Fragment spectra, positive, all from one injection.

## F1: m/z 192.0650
135.046,6
146.060,100 <C9H8NO+ (CH2O2 lost)>
147.063,14
148.059,5
149.831,5
159.961,5
167.964,4
169.994,5
177.022,4
192.063,47 <C10H10NO3+ precursor>
Identity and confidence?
Ion C10H10NO3+, likely [M+H]+ of C10H9NO3; structure open. (p = 0.90). Retention 114 s.
Candidates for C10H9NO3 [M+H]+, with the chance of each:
5-hydroxyindole-3-acetic acid, O=C(O)Cc1c[nH]c2ccc(O)cc12 (29%)
(2-oxo-2,3-dihydro-1H-indol-3-yl)acetic acid, O=C(O)CC1C(O)=Nc2ccccc21 (7%)
CC(C(=O)O)c1ccccc1N=C=O (in silico) (3%)
none of these (61%)

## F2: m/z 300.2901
135.078,26
146.008,10
153.039,10
192.092,9
197.077,10
197.974,10
252.268,15 <C17H34N+ (CH4O2 lost)>
282.279,100 <C18H36NO+ (H2O lost)>
283.284,24
300.287,31 <C18H38NO2+ precursor>
Annotation?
Ion formula C18H38NO2+; adduct and structure open. (p = 0.97). Retention 234 s.

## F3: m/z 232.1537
85.028,17 <C4H5O2+ (C7H17NO2 lost)>
86.032,1
144.101,2 <C7H14NO2+ (C4H8O2 lost)>
173.080,8 <C8H13O4+ (C3H9N lost)>
232.153,100 <C11H22NO4+ precursor>
Annotation?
Ion formula C11H22NO4+; adduct and structure open. Likely class: Fatty Acyls. (p = 1.00). Retention 103 s.

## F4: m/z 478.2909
104.104,6
184.074,7 <C12H10NO+>
185.081,4
306.281,11
337.273,65 <C21H37O3+ (C2H8NO4P lost)>
338.280,11 <C17H41NO3P+ (C6H4O4 lost)>
339.282,4
460.281,24 <C23H43NO6P+ (H2O lost)>
461.297,6
478.292,100 <C23H45NO7P+ precursor>
Best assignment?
Ion formula C23H45NO7P+; adduct and structure open. Likely class: Glycerophospholipids. (p = 0.99). Retention 247 s.

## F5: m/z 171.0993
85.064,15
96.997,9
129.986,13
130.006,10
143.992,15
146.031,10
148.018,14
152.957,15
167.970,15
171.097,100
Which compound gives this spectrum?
Not annotated. Retention 118 s.

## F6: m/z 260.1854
84.073,2
85.028,23 <C4H5O2+ (C9H21NO2 lost)>
87.035,2
144.098,3
201.111,11 <C10H17O4+ (C3H9N lost)>
205.776,2
231.052,2
251.098,2
257.006,2
260.185,100 <C13H26NO4+ precursor>
Best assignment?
Ion formula C13H26NO4+; adduct and structure open. (p = 0.99). Retention 130 s.

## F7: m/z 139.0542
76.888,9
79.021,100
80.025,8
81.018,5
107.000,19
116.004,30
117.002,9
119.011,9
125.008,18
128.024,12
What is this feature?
Unknown. Retention 212 s.

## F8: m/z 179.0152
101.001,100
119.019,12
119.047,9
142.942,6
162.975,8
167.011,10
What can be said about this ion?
Not annotated. Retention 127 s.

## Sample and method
Source: Mus musculus
MS platform: maXis
Study: CalTech murine model autism study
